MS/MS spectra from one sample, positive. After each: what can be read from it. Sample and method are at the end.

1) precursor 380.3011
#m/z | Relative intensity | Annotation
85.1014 | 13 | C6H13+
87.0442 | 5 | C4H7O2+
89.0599 | 20 | C4H9O2+
117.0548 | 100 | C5H9O3+
133.0860 | 6 | 
163.0967 | 6 | C7H15O4+
195.1228 | 4 | C8H19O5+ (C11H23NO lost)
223.1180 | 18 | C9H19O6+ (C10H23N lost)
229.2166 | 3 | 
363.3114 | 3 | 
ID: C19H42NO6+; most likely C19H38O6 as [M+NH4]+. No structure assigned. Confidence 0.99. RT 10.8 min.
Structure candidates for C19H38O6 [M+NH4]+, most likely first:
methyl 2-[2-[2-(2-decoxyethoxy)ethoxy]ethoxy]acetate, CCCCCCCCCCOCCOCCOCCOCC(=O)OC, p=46%
something else, p=54%

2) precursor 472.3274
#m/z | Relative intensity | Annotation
117.0548 | 100 | C5H9O3+
121.0650 | 16 | C8H9O+
161.0812 | 9 | C7H13O4+
165.0914 | 12 | C10H13O2+
209.1176 | 7 | C12H17O3+
233.1905 | 10 | C16H25O+
277.2168 | 9 | C18H29O2+ (C7H17NO5 lost)
343.1758 | 7 | C17H27O7+ (C8H19N lost)
361.1866 | 5 | 
472.3295 | 9 | precursor
ID: C25H46NO7+; most likely C25H42O7 as [M+NH4]+. No structure assigned. Class: Benzene and substituted derivatives. Confidence 0.98. RT 10.8 min.
Structure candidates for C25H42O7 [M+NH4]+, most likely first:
COC(=O)COCCOCCOCCOCCOc1ccc(C(C)(C)CC(C)(C)C)cc1 (in silico), p=21%
CCCCCCCCc1ccc(OCCOCCOCCOCCOCC(=O)OC)cc1, p=4%
something else, p=75%

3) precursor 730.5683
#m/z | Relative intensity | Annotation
83.0858 | 14 | C6H11+
89.0599 | 49 | C4H9O2+
97.1014 | 26 | C7H13+
101.0963 | 22 | C6H13O+
111.1170 | 14 | C8H15+
113.1327 | 42 | C8H17+
117.0912 | 100 | C6H13O2+
133.0862 | 24 | 
171.1747 | 23 | C11H23O+
229.2168 | 22 | C14H29O2+
ID: C37H80NO12+; most likely C37H76O12 as [M+NH4]+. No structure assigned. Class: Organooxygen compounds. Confidence 0.95. RT 11.3 min.
Structure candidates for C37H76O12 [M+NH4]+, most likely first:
CCCCCCCCOCC(C)OCC(C)OCC(C)OCC(C)OCC(C)OCC(C)OCC(C)OCCOCCOCCOCCO (in silico), p=15%
something else, p=85%

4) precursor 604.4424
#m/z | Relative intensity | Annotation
85.1014 | 26 | C6H13+
87.0443 | 14 | C4H7O2+
89.0599 | 100 | 
121.0650 | 30 | C8H9O+
133.0861 | 73 | 
165.0913 | 21 | C10H13O2+
177.1126 | 21 | 
261.2217 | 23 | C18H29O+
305.2479 | 34 | C20H33O2+
587.4164 | 12 | C32H59O9+ (NH3 lost)
ID: Level 3: related to the [M+NH4]+ ion of Nonoxynol-9, CCCCCCCCCc1ccc(OCCOCCOCCOCCOCCOCCOCCOCCOCCO)cc1, with -CH2O (-30.0106 Da). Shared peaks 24, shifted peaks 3. Ion C32H62NO9+, neutral C32H58O9. The link is tentative. RT 10.8 min.

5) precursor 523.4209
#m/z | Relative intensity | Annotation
83.0857 | 17 | C6H11+
85.1014 | 11 | C6H13+
97.1014 | 24 | C7H13+
101.0963 | 16 | C6H13O+
103.0756 | 11 | C5H11O2+
111.1172 | 11 | C8H15+
113.1326 | 29 | C8H17+
117.0912 | 100 | C6H13O2+
118.0946 | 9 | 
171.1747 | 13 | C11H23O+
ID: The ion is C28H59O8+. This ion alone may not settle the call. Confidence 0.91. RT 11.2 min.

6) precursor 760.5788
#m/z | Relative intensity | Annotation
83.0858 | 16 | C6H11+
89.0599 | 71 | C4H9O2+
97.1014 | 29 | C7H13+
101.0964 | 20 | C6H13O+
113.1327 | 46 | C8H17+
117.0912 | 100 | C6H13O2+
133.0862 | 50 | 
171.1747 | 21 | C11H23O+
177.1126 | 15 | C8H17O4+
229.2167 | 23 | C14H29O2+
ID: C38H82NO13+; most likely C38H78O13 as [M+NH4]+. No structure assigned. Confidence 0.93. RT 11.1 min.
Structure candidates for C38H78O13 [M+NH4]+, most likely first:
CCCCCCCCOCC(C)OCC(C)OCC(C)OCC(C)OCC(C)OCC(C)OCCOCCOCCOCCOCCOCCO (in silico), p=21%
something else, p=79%

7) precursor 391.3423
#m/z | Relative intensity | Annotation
85.1014 | 73 | C6H13+
89.0599 | 100 | 
99.1170 | 5 | C7H15+
107.0705 | 7 | C4H11O3+
117.0912 | 14 | C6H13O2+
133.0862 | 47 | 
149.0236 | 28 | 
151.0968 | 8 | C6H15O4+
177.1125 | 8 | 
195.1230 | 48 | C8H19O5+ (C14H28 lost)
ID: The ion is C22H47O5+. Class: Organooxygen compounds. Confidence 1.00. RT 11.3 min.

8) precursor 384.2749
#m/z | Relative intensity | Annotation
105.0700 | 2 | 
117.0548 | 100 | C5H9O3+
121.0649 | 8 | C8H9O+
133.0650 | 6 | C9H9O+
135.0806 | 3 | 
149.0600 | 2 | 
149.0963 | 12 | C10H13O+
165.0913 | 3 | 
177.0912 | 12 | C11H13O2+
255.1231 | 44 | C13H19O5+ (C8H19N lost)
ID: The ion is C21H38NO5+. Class: Benzene and substituted derivatives. Confidence 1.00. RT 10.8 min.

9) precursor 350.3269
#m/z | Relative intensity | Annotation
85.1014 | 67 | C6H13+
89.0599 | 81 | 
107.0704 | 6 | C4H11O3+
117.0548 | 22 | C5H9O3+
127.1483 | 5 | C9H19+
131.0705 | 9 | C6H11O3+
133.0861 | 18 | 
151.0967 | 100 | C6H15O4+ (C13H29N lost)
179.0916 | 5 | 
333.3008 | 8 | C19H41O4+ (NH3 lost)
ID: C19H44NO4+; most likely C19H40O4 as [M+NH4]+. No structure assigned. Class: Organooxygen compounds. Confidence 0.97. RT 11.0 min.
Structure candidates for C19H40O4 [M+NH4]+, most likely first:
2-[2-(2-tridecoxyethoxy)ethoxy]ethanol, CCCCCCCCCCCCCOCCOCCOCCO, p=48%
something else, p=52%

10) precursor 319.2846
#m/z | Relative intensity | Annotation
83.0858 | 6 | C6H11+
85.1014 | 94 | C6H13+
89.0599 | 100 | 
99.1170 | 5 | C7H15+
103.0755 | 5 | C5H11O2+
107.0705 | 6 | C4H11O3+
117.0911 | 13 | C6H13O2+
133.0861 | 12 | 
151.0967 | 47 | C6H15O4+ (C12H24 lost)
179.1280 | 4 | C8H19O4+ (C10H20 lost)
ID: C18H39O4+; most likely C18H38O4 as [M+H]+. No structure assigned. Confidence 0.99. RT 10.9 min.
Structure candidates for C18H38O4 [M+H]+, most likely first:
Triethylene Glycol Monododecyl Ether, CCCCCCCCCCCCOCCOCCOCCO, p=18%
2-[2-[2-(3-methylundecoxy)ethoxy]ethoxy]ethanol, CCCCCCCCC(C)CCOCCOCCOCCO, p=4%
something else, p=78%

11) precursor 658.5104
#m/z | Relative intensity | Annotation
83.0858 | 4 | C6H11+
85.1014 | 37 | C6H13+
87.0443 | 10 | C4H7O2+
89.0599 | 100 | C4H9O2+
99.1169 | 4 | C7H15+
117.0548 | 9 | 
117.0912 | 12 | C6H13O2+
133.0861 | 60 | 
177.1124 | 18 | C8H17O4+
641.4849 | 4 | C33H69O11+ (NH3 lost)
ID: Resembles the [M+NH4]+ spectrum of Polidocanol (CCCCCCCCCCCCOCCOCCOCCOCCOCCOCCOCCOCCOCCO, m/z 600.4681); the precursor differs by +C3H6O. (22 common, 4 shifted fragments) That gives C33H68O11 ([M+NH4]+). Treat the relationship as a lead only. RT 10.8 min.

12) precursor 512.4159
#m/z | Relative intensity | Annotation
85.1014 | 19 | C6H13+
89.0599 | 98 | C4H9O2+
97.1014 | 30 | C7H13+
101.0963 | 20 | C6H13O+
113.1327 | 51 | C8H17+
117.0912 | 100 | C6H13O2+
133.0861 | 79 | 
151.0967 | 20 | C6H15O4+
171.1746 | 27 | C11H23O+
229.2168 | 30 | C14H29O2+
ID: C26H58NO8+; most likely C26H54O8 as [M+NH4]+. No structure assigned. Class: Organooxygen compounds. Confidence 0.99. RT 10.7 min.
Structure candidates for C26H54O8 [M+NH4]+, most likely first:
CCCCCCCCOCC(C)OCC(C)OCC(C)OCC(C)OCCOCCOCCO (in silico), p=12%
something else, p=88%

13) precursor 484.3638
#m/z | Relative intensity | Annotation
85.1014 | 22 | C6H13+
87.0443 | 27 | C4H7O2+
103.0391 | 16 | C4H7O3+
121.0650 | 44 | C8H9O+
149.0965 | 8 | C10H13O+
159.1019 | 100 | C8H15O3+
165.0913 | 16 | C10H13O2+
209.1176 | 23 | C12H17O3+
247.2062 | 19 | C17H27O+
291.2324 | 9 | C19H31O2+ (C8H19NO4 lost)
ID: The ion is C27H50NO6+. Confidence 0.99. RT 11.3 min.

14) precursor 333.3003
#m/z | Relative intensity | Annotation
85.1014 | 73 | C6H13+
89.0599 | 100 | 
99.1170 | 4 | C7H15+
107.0705 | 6 | C4H11O3+
117.0547 | 4 | 
119.0857 | 23 | C9H11+
120.0890 | 13 | 
133.0861 | 21 | 
151.0967 | 54 | C6H15O4+ (C13H26 lost)
213.2411 | 4 | 
ID: The ion is C19H41O4+. Class: Organooxygen compounds. Confidence 1.00. RT 10.9 min.

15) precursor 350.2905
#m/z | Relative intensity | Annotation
85.1014 | 29 | C6H13+
87.0442 | 7 | C4H7O2+
89.0598 | 39 | 
103.0391 | 6 | C4H7O3+
107.0704 | 6 | C4H11O3+
117.0547 | 100 | C5H9O3+
119.0704 | 6 | C5H11O3+
133.0860 | 9 | 
151.0967 | 40 | C6H15O4+ (C12H25NO lost)
179.0916 | 23 | C7H15O5+ (C11H25N lost)
ID: C18H40NO5+; most likely C18H36O5 as [M+NH4]+. No structure assigned. Class: Carboxylic acids and derivatives. Confidence 0.97. RT 11.0 min.
Structure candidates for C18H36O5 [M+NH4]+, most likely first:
CCCCCCCCCCCOCCOCCOCC(=O)OC (in silico), p=8%
CCCCCCCCCCCOCCOCCOCCOC=O (in silico), p=4%
something else, p=88%

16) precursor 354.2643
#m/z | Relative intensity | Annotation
85.1014 | 36 | C6H13+
117.0548 | 100 | C5H9O3+
121.0649 | 8 | C8H9O+
127.1483 | 3 | 
133.0649 | 3 | 
151.0756 | 25 | C9H11O2+
211.0968 | 53 | C11H15O4+ (C9H21N lost)
ID: The ion is C20H36NO4+. Confidence 1.00. RT 11.0 min.

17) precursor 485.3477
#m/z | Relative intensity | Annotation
85.1014 | 23 | C6H13+
89.0599 | 100 | 
121.0650 | 62 | C8H9O+
133.0861 | 54 | 
147.0807 | 13 | C10H11O+
165.0914 | 34 | C10H13O2+
177.1126 | 12 | 
209.1176 | 11 | C12H17O3+
247.2061 | 21 | C17H27O+
291.2324 | 27 | C19H31O2+ (C8H18O5 lost)
ID: The ion is C27H49O7+. Confidence 0.98. RT 10.7 min.

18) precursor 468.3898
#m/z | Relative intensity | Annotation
85.1014 | 34 | C6H13+
89.0599 | 100 | 
97.1014 | 14 | C7H13+
113.1326 | 21 | C8H17+
117.0548 | 69 | C5H9O3+
117.0912 | 44 | C6H13O2+
133.0861 | 28 | 
171.1747 | 13 | C11H23O+
229.2167 | 23 | C14H29O2+
451.3647 | 14 | C24H51O7+ (NH3 lost)
ID: C24H54NO7+; most likely C24H50O7 as [M+NH4]+. No structure assigned. Class: Organooxygen compounds. Confidence 0.96. RT 10.8 min.
Structure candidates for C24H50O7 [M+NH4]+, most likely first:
CCCCCCCCOCC(C)OCC(C)OCC(C)OCC(C)OCCOCCO (in silico), p=12%
Hexaethylene glycol monododecyl ether, CCCCCCCCCCCCOCCOCCOCCOCCOCCOCCO, p=4%
something else, p=84%

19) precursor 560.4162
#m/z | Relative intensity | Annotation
85.1014 | 27 | C6H13+
89.0599 | 100 | 
121.0650 | 46 | C8H9O+
133.0861 | 72 | 
165.0913 | 30 | C10H13O2+
177.1126 | 19 | 
261.2218 | 24 | C18H29O+
305.2479 | 31 | C20H33O2+
403.2333 | 22 | C20H35O8+ (C10H23N lost)
543.3901 | 15 | C30H55O8+ (NH3 lost)
ID: C30H58NO8+; most likely C30H54O8 as [M+NH4]+. No structure assigned. Confidence 0.99. RT 10.8 min.

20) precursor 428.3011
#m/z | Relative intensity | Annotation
87.0443 | 8 | C4H7O2+
117.0548 | 100 | C5H9O3+
121.0650 | 12 | C8H9O+
135.0806 | 3 | 
165.0913 | 18 | C10H13O2+
221.1177 | 4 | 
233.1905 | 4 | C16H25O+ (C7H17NO5 lost)
277.2166 | 8 | C18H29O2+ (C5H13NO4 lost)
299.1494 | 18 | C15H23O6+ (C8H19N lost)
428.3002 | 5 | precursor
ID: C23H42NO6+; most likely C23H38O6 as [M+NH4]+. No structure assigned. Class: Benzene and substituted derivatives. Confidence 0.99. RT 10.8 min.
Structure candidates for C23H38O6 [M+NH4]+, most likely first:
COC(=O)COCCOCCOCCOc1ccc(C(C)(C)CC(C)(C)C)cc1 (in silico), p=20%
CCCCCCCCc1ccc(OCCOCCOCCOCC(=O)OC)cc1, p=4%
something else, p=76%

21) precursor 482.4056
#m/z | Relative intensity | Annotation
85.1014 | 42 | C6H13+
87.0443 | 6 | C4H7O2+
89.0599 | 100 | 
99.1169 | 5 | C7H15+
103.0391 | 12 | C4H7O3+
117.0548 | 15 | C5H9O3+
133.0861 | 63 | 
177.1124 | 20 | 
283.1756 | 25 | C12H27O7+ (C13H29N lost)
465.3797 | 23 | C25H53O7+ (NH3 lost)
ID: C25H56NO7+; most likely C25H52O7 as [M+NH4]+. No structure assigned. Class: Organooxygen compounds. Confidence 0.98. RT 10.8 min.
Structure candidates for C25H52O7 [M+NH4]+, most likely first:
CCCCCCCCCCCCCOCCOCCOCCOCCOCCOCCO, p=30%
CC(C)CCCCCCCCCCOCCOCCOCCOCCOCCOCCO, p=9%
something else, p=61%

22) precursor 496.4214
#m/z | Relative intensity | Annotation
85.1014 | 13 | C6H13+
87.0443 | 3 | 
89.0599 | 100 | 
117.0911 | 4 | 
133.0861 | 63 | 
177.1124 | 17 | 
195.1230 | 4 | 
239.1493 | 4 | 
283.1756 | 33 | C12H27O7+
479.3951 | 8 | C26H55O7+ (NH3 lost)
ID: C26H58NO7+; most likely C26H54O7 as [M+NH4]+. No structure assigned. Class: Organooxygen compounds. Confidence 0.91. RT 11.3 min.
Structure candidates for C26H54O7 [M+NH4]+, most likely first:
3,6,9,12,15,18-Hexaoxadotriacontan-1-ol, CCCCCCCCCCCCCCOCCOCCOCCOCCOCCOCCO, p=30%
CCCCCCCCCCCCC(C)OCCOCCOCCOCCOCCOCCO (in silico), p=7%
something else, p=63%

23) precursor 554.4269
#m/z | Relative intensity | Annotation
85.1014 | 14 | C6H13+
89.0599 | 11 | C4H9O2+
97.1014 | 3 | 
113.1327 | 5 | C8H17+
117.0548 | 100 | C5H9O3+
117.0911 | 10 | C6H13O2+
133.0861 | 9 | 
161.0811 | 10 | C7H13O4+
355.1969 | 4 | 
554.4278 | 8 | precursor
ID: C28H60NO9+; most likely C28H56O9 as [M+NH4]+. No structure assigned. Confidence 0.97. RT 11.1 min.

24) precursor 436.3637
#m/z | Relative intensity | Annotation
83.0858 | 25 | C6H11+
85.1015 | 21 | C6H13+
87.0444 | 28 | C4H7O2+
97.0650 | 21 | C6H9O+
97.1014 | 30 | C7H13+
113.1326 | 47 | C8H17+
115.0756 | 100 | C6H11O2+
117.0912 | 81 | C6H13O2+
171.1747 | 23 | C11H23O+
229.2168 | 22 | C14H29O2+
ID: C23H50NO6+; most likely C23H46O6 as [M+NH4]+. No structure assigned. Confidence 0.95. RT 11.1 min.

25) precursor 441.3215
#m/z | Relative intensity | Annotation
85.1014 | 30 | C6H13+
89.0599 | 100 | 
93.0700 | 14 | C7H9+
121.0650 | 95 | C8H9O+
133.0861 | 56 | 
165.0913 | 49 | C10H13O2+
209.1175 | 17 | C12H17O3+
247.2061 | 19 | C17H27O+ (C8H18O5 lost)
291.2323 | 17 | C19H31O2+ (C6H14O4 lost)
315.1808 | 28 | C16H27O6+ (C9H18 lost)
ID: The ion is C25H45O6+. Class: Benzene and substituted derivatives. Confidence 0.99. RT 10.7 min.

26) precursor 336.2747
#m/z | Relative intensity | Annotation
85.1014 | 9 | C6H13+
87.0442 | 7 | C4H7O2+
89.0599 | 18 | 
103.0391 | 3 | 
103.0755 | 3 | 
107.0704 | 4 | C4H11O3+
117.0547 | 100 | C5H9O3+
119.0704 | 6 | C5H11O3+
151.0967 | 17 | C6H15O4+ (C11H23NO lost)
179.0916 | 22 | C7H15O5+ (C10H23N lost)
ID: C17H38NO5+; most likely C17H34O5 as [M+NH4]+. No structure assigned. Confidence 0.98. RT 10.8 min.
Structure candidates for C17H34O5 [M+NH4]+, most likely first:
methyl 2-[2-(2-decoxyethoxy)ethoxy]acetate, CCCCCCCCCCOCCOCCOCC(=O)OC, p=22%
something else, p=78%

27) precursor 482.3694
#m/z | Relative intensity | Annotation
85.1014 | 56 | C6H13+
89.0599 | 100 | C4H9O2+
117.0548 | 100 | C5H9O3+
133.0861 | 55 | 
161.0811 | 9 | C7H13O4+
177.1124 | 17 | C8H17O4+
273.2429 | 12 | C16H33O3+
283.1757 | 23 | C12H27O7+ (C12H25NO lost)
311.1705 | 8 | C13H27O8+ (C11H25N lost)
465.3807 | 10 | 
ID: C24H52NO8+; most likely C24H48O8 as [M+NH4]+. No structure assigned. Class: Carboxylic acids and derivatives. Confidence 0.96. RT 10.9 min.
Structure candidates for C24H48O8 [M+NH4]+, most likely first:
CCCCCCCCCCCOCCOCCOCCOCCOCCOCC(=O)OC (in silico), p=17%
something else, p=83%

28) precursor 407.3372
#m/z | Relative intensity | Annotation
83.0858 | 22 | C6H11+
89.0599 | 65 | 
97.1014 | 34 | C7H13+
103.0755 | 27 | C5H11O2+
111.1170 | 15 | C8H15+
113.1326 | 37 | C8H17+
117.0912 | 100 | C6H13O2+
133.0861 | 36 | 
171.1745 | 16 | C11H23O+
239.1492 | 18 | C10H23O6+ (C12H24 lost)
ID: C22H47O6+; most likely C22H46O6 as [M+H]+. No structure assigned. Class: Organooxygen compounds. Confidence 0.97. RT 10.8 min.

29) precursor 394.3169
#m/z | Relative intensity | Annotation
85.1014 | 34 | C6H13+
89.0599 | 59 | C4H9O2+
113.1326 | 16 | C8H17+
117.0548 | 100 | C5H9O3+
117.0911 | 28 | C6H13O2+
131.0705 | 33 | C6H11O3+
133.0861 | 33 | 
195.1230 | 46 | C8H19O5+ (C12H25NO lost)
223.1180 | 23 | C9H19O6+ (C11H25N lost)
377.3283 | 12 | 
ID: C20H44NO6+; most likely C20H40O6 as [M+NH4]+. No structure assigned. Class: Carboxylic acids and derivatives. Confidence 0.95. RT 11.0 min.

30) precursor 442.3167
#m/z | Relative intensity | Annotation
85.1013 | 9 | C6H13+
87.0442 | 7 | C4H7O2+
117.0547 | 100 | C5H9O3+
121.0648 | 11 | C8H9O+
135.0805 | 3 | 
165.0912 | 12 | C10H13O2+
221.1175 | 4 | 
247.2059 | 4 | C17H27O+ (C7H17NO5 lost)
291.2321 | 5 | C19H31O2+ (C5H13NO4 lost)
299.1492 | 14 | C15H23O6+ (C9H21N lost)
ID: The ion is C24H44NO6+. Confidence 1.00. RT 11.0 min.

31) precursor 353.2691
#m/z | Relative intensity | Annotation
85.1014 | 19 | C6H13+
89.0599 | 39 | 
93.0701 | 19 | C7H9+
95.0493 | 7 | C6H7O+
121.0650 | 100 | C8H9O+
133.0861 | 18 | 
139.0756 | 8 | C8H11O2+
147.0807 | 5 | C10H11O+
165.0914 | 51 | C10H13O2+ (C11H24O2 lost)
227.1282 | 26 | C12H19O4+ (C9H18 lost)
ID: C21H37O4+; most likely C21H36O4 as [M+H]+. No structure assigned. Confidence 0.98. RT 10.7 min.
Structure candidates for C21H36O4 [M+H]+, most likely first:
2-[2-[2-(4-nonylphenoxy)ethoxy]ethoxy]ethanol, CCCCCCCCCc1ccc(OCCOCCOCCO)cc1, p=20%
CCCCCCC(C)(C)c1ccc(OCCOCCOCCO)cc1, p=7%
something else, p=73%

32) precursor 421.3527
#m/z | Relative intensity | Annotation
83.0858 | 18 | C6H11+
85.1014 | 27 | C6H13+
89.0599 | 96 | 
97.1014 | 29 | C7H13+
101.0964 | 16 | C6H13O+
113.1327 | 31 | C8H17+
117.0913 | 100 | C6H13O2+
133.0862 | 46 | 
171.1747 | 16 | C11H23O+
239.1496 | 16 | C10H23O6+ (C13H26 lost)
ID: C23H49O6+; most likely C23H48O6 as [M+H]+. No structure assigned. Class: Organooxygen compounds. Confidence 0.94. RT 11.0 min.
Structure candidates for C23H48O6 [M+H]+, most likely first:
CCCCCCCCOC(C)COC(C)COC(C)COC(C)COC(C)CO, p=9%
CCCCCCCCOCC(C)OCC(C)OCC(C)OCC(C)OCC(C)O (in silico), p=9%
CCCCC(CC)COC(C)COC(C)COC(C)COC(C)COC(C)CO, p=3%
something else, p=79%

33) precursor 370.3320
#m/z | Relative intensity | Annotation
81.0702 | 1 | 
83.0858 | 1 | 
88.0759 | 48 | C4H10NO+
95.0857 | 1 | 
106.0865 | 100 | C4H12NO2+
309.2793 | 14 | C20H37O2+ (C2H7NO lost)
325.3299 | 8 | 
352.3217 | 4 | 
370.3331 | 13 | precursor
ID: Lipid FA 18:1 amide of diethanolamine (C22H43NO3, [M+H]+); chains and positions are not fixed. Confidence 1.00. RT 11.0 min.

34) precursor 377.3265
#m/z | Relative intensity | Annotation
83.0858 | 4 | 
85.1014 | 34 | C6H13+
89.0599 | 100 | 
107.0704 | 9 | C4H11O3+
117.0548 | 7 | C5H9O3+
133.0861 | 49 | 
151.0968 | 10 | C6H15O4+
177.1125 | 8 | 
195.1230 | 50 | C8H19O5+ (C13H26 lost)
377.3261 | 4 | precursor
ID: The ion is C21H45O5+. Class: Organooxygen compounds. Confidence 1.00. RT 11.0 min.

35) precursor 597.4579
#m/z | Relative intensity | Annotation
89.0599 | 28 | C4H9O2+
97.1014 | 7 | C7H13+
101.0963 | 11 | C6H13O+
115.0756 | 5 | C6H11O2+
115.1120 | 72 | C7H15O+
117.0912 | 62 | C6H13O2+
133.0861 | 6 | 
173.1540 | 100 | C10H21O2+
175.1334 | 7 | C9H19O3+
231.1963 | 4 | C13H27O3+
ID: C31H65O10+; most likely C31H64O10 as [M+H]+. No structure assigned. Class: Organooxygen compounds. Confidence 0.93. RT 10.7 min.
Structure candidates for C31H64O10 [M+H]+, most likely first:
CCCCOCC(C)OCC(C)OCC(C)OCC(C)OCC(C)OCC(C)OCC(C)OCC(C)OCC(C)O, p=18%
CCCCOC(C)COC(C)COC(C)COC(C)COC(C)COC(C)COC(C)COC(C)COC(C)CO, p=11%
something else, p=71%

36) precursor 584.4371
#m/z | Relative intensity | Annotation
85.1014 | 42 | C6H13+
87.0442 | 7 | C4H7O2+
89.0599 | 100 | C4H9O2+
117.0548 | 38 | C5H9O3+
117.0911 | 9 | C6H13O2+
131.1068 | 13 | C7H15O2+
133.0861 | 17 | 
141.1639 | 5 | C10H21+
177.1124 | 11 | C8H17O4+
229.2166 | 26 | C14H29O2+
ID: C29H62NO10+; most likely C29H58O10 as [M+NH4]+. No structure assigned. Confidence 0.99. RT 11.0 min.
Structure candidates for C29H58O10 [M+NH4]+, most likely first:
CCCCCCCCCCCCOCCOCCOCCOCCOCCOCCOCCOCC(=O)OC, p=18%
CCCCCCCCCCOCCOCCOCCOCCOCCOCCOCCOCCC(=O)OCC, p=14%
something else, p=68%

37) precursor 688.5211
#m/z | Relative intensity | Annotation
87.0443 | 10 | C4H7O2+
89.0599 | 100 | C4H9O2+
97.1014 | 7 | C7H13+
113.1326 | 12 | C8H17+
117.0912 | 27 | C6H13O2+
133.0861 | 65 | 
171.1746 | 7 | 
177.1125 | 19 | C8H17O4+
229.2166 | 6 | 
327.2019 | 7 | C14H31O8+
ID: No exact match. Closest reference: Polidocanol, CCCCCCCCCCCCOCCOCCOCCOCCOCCOCCOCCOCCOCCO ([M+NH4]+ 600.4681), shifted by +88.0524 (+C4H8O2). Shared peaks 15, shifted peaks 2. Ion C34H74NO12+, neutral C34H70O12. The scaffold is a hypothesis. RT 10.7 min.

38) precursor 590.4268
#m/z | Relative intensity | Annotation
85.1014 | 100 | C6H13+
87.0442 | 91 | C4H7O2+
89.0599 | 49 | 
135.0806 | 37 | C9H11O+
161.0963 | 32 | C11H13O+
247.2060 | 51 | C17H27O+
261.2217 | 53 | C18H29O+
291.2323 | 50 | C19H31O2+
333.2430 | 52 | 
590.4283 | 62 | precursor
ID: The ion is C31H60NO9+. Class: Phenol ethers. Confidence 0.91. RT 11.0 min.

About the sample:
Source given for the study: environmental samples
Instrument: Q Exactive
Run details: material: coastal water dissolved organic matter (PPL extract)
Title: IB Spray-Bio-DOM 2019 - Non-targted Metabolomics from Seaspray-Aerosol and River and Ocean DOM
